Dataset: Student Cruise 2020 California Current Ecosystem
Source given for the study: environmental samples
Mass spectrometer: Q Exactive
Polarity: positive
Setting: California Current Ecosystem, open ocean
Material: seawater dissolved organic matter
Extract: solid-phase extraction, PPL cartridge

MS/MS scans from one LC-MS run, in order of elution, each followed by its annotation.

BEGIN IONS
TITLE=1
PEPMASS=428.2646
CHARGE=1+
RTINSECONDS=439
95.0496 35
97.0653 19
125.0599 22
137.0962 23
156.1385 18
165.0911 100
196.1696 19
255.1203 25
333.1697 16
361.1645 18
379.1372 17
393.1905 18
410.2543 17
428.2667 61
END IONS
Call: Tentative composition C22H38NO7+.
Peak formulas, by exact mass: 95.0496 C6H7O+ | 97.0653 C6H9O+ | 125.0599 C7H9O2+ | 137.0962 C9H13O+ | 156.1385 C9H18NO+ | 165.0911 C10H13O2+ | 196.1696 C12H22NO+ | 333.1697 C19H25O5+ (loss of C3H13NO2) | 410.2543 C22H36NO6+ (loss of H2O) | 428.2667 C22H38NO7+ precursor

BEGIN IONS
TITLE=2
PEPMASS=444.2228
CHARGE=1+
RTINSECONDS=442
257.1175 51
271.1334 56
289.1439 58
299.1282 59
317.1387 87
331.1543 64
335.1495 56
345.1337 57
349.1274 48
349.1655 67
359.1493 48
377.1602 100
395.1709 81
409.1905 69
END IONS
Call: Ion C21H34NO9+, likely [M+NH4]+ of C21H30O9; structure open.
Peak formulas, by exact mass: 299.1282 C18H19O4+ | 317.1387 C18H21O5+ | 331.1543 C19H23O5+ | 335.1495 C18H23O6+ | 345.1337 C19H21O6+ (loss of C2H13NO3) | 349.1655 C19H25O6+ (loss of C2H9NO3) | 359.1493 C20H23O6+ (loss of CH11NO3) | 377.1602 C20H25O7+ (loss of CH9NO2) | 395.1709 C20H27O8+ (loss of CH7NO)

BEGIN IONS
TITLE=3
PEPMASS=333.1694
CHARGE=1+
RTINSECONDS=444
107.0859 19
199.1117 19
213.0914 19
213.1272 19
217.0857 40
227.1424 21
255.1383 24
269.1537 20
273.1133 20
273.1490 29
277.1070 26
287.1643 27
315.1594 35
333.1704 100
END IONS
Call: The ion is C19H25O5+.
Peak formulas, by exact mass: 107.0859 C8H11+ | 199.1117 C14H15O+ | 213.0914 C14H13O2+ | 213.1272 C15H17O+ | 217.0857 C13H13O3+ | 255.1383 C17H19O2+ (loss of C2H6O3) | 269.1537 C18H21O2+ (loss of CH2O2 + H2O) | 273.1133 C16H17O4+ (loss of C3H8O) | 273.1490 C17H21O3+ (loss of C2H4O2) | 277.1070 C15H17O5+ (loss of C4H8) | 287.1643 C18H23O3+ (loss of CH2O2) | 315.1594 C19H23O4+ (loss of H2O) | 333.1704 C19H25O5+ precursor

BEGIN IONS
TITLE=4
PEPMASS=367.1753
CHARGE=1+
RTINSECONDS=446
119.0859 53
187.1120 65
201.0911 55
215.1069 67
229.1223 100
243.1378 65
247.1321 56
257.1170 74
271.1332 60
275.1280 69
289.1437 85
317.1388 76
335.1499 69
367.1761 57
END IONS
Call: The ion is C19H27O7+.
Peak formulas, by exact mass: 119.0859 C9H11+ | 187.1120 C13H15O+ | 201.0911 C13H13O2+ | 215.1069 C14H15O2+ | 229.1223 C15H17O2+ | 243.1378 C16H19O2+ | 271.1332 C17H19O3+ (loss of C2H8O4) | 275.1280 C16H19O4+ (loss of C3H8O3) | 289.1437 C17H21O4+ (loss of C2H6O3) | 317.1388 C18H21O5+ (loss of CH6O2) | 335.1499 C18H23O6+ (loss of CH4O) | 367.1761 C19H27O7+ precursor

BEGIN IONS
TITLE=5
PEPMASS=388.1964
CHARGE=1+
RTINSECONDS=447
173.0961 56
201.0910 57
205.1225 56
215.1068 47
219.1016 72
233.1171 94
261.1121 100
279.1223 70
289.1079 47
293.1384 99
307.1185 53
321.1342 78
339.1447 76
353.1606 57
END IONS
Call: Ion C18H30NO8+, likely [M+NH4]+ of C18H26O8; structure open.
Peak formulas, by exact mass: 173.0961 C12H13O+ | 201.0910 C13H13O2+ | 205.1225 C13H17O2+ | 261.1121 C15H17O4+ | 289.1079 C16H17O5+ (loss of C2H13NO3) | 293.1384 C16H21O5+ (loss of C2H9NO3) | 307.1185 C16H19O6+ (loss of C2H11NO2) | 321.1342 C17H21O6+ (loss of CH9NO2) | 339.1447 C17H23O7+ (loss of CH7NO) | 353.1606 C18H25O7+ (loss of H2O + NH3)

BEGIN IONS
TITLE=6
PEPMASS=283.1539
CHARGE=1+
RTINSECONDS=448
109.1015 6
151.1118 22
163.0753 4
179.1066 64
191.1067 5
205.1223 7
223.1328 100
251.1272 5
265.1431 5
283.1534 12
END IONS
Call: Ion C15H23O5+, likely [M+H]+ of C15H22O5; structure open.
Peak formulas, by exact mass: 109.1015 C8H13+ | 151.1118 C10H15O+ | 163.0753 C10H11O2+ | 179.1066 C11H15O2+ | 191.1067 C12H15O2+ (loss of C3H8O3) | 205.1223 C13H17O2+ (loss of C2H6O3) | 223.1328 C13H19O3+ (loss of C2H4O2) | 283.1534 C15H23O5+ precursor

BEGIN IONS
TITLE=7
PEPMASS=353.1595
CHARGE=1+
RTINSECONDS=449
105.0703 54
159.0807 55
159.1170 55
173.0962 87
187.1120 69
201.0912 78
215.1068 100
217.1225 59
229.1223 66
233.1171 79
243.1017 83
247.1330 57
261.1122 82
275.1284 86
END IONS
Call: No confident match or formula.

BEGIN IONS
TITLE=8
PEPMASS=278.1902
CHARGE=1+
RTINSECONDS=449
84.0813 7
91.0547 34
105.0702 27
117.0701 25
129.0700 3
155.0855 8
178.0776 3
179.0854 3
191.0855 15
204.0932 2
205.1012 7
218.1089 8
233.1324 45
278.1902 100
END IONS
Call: The ion is C20H24N+. Likely class: Dibenzocycloheptenes.
Peak formulas, by exact mass: 84.0813 C5H10N+ | 91.0547 C7H7+ | 105.0702 C8H9+ | 117.0701 C9H9+ | 129.0700 C10H9+ | 155.0855 C12H11+ | 179.0854 C14H11+ (loss of C6H13N) | 191.0855 C15H11+ (loss of C5H13N) | 205.1012 C16H13+ (loss of C4H11N) | 218.1089 C17H14+• | 233.1324 C18H17+ (loss of C2H7N) | 278.1902 C20H24N+ precursor

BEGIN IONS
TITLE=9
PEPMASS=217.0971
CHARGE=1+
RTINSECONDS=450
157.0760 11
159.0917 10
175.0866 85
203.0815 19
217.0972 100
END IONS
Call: Ion C12H13N2O2+, likely [M+H]+ of C12H12N2O2; structure open.
Peak formulas, by exact mass: 157.0760 C10H9N2+ (loss of C2H4O2) | 159.0917 C10H11N2+ (loss of C2H2O2) | 175.0866 C10H11N2O+ (loss of C2H2O) | 203.0815 C11H11N2O2+ (loss of CH2) | 217.0972 C12H13N2O2+ precursor

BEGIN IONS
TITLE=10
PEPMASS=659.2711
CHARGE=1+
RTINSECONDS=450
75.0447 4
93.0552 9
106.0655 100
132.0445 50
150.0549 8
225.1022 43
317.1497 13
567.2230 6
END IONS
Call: Ion C35H39N4O9+, likely [M+H]+ of C35H38N4O9; structure open.
Candidates for C35H38N4O9 [M+H]+, with the chance of each: O=C(Nc1ccc(Cc2ccc(NC(=O)OCC(O)CO)cc2)cc1)Nc1ccc(Cc2ccc(NC(=O)OCC(O)CO)cc2)cc1 (in silico): 20% | none of these: 80%
Peak formulas, by exact mass: 75.0447 C3H7O2+ | 93.0552 C3H9O3+ | 106.0655 C7H8N+ | 132.0445 C8H6NO+ | 150.0549 C8H8NO2+ | 225.1022 C14H13N2O+ | 317.1497 C17H21N2O4+

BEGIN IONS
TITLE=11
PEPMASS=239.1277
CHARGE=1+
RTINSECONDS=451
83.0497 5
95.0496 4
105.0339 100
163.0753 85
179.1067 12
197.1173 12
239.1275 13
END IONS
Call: Ion C13H19O4+, likely [M+H]+ of C13H18O4; structure open.
Peak formulas, by exact mass: 83.0497 C5H7O+ | 95.0496 C6H7O+ | 105.0339 C7H5O+ | 163.0753 C10H11O2+ (loss of C3H8O2) | 179.1067 C11H15O2+ (loss of C2H4O2) | 197.1173 C11H17O3+ (loss of C2H2O) | 239.1275 C13H19O4+ precursor

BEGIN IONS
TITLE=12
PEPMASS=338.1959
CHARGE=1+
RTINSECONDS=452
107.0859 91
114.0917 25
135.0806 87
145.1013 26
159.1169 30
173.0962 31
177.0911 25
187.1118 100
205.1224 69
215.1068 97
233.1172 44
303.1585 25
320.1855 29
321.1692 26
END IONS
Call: The ion is C18H28NO5+.
Peak formulas, by exact mass: 107.0859 C8H11+ | 114.0917 C6H12NO+ | 135.0806 C9H11O+ | 159.1169 C12H15+ | 173.0962 C12H13O+ | 177.0911 C11H13O2+ | 187.1118 C13H15O+ | 205.1224 C13H17O2+ | 233.1172 C14H17O3+
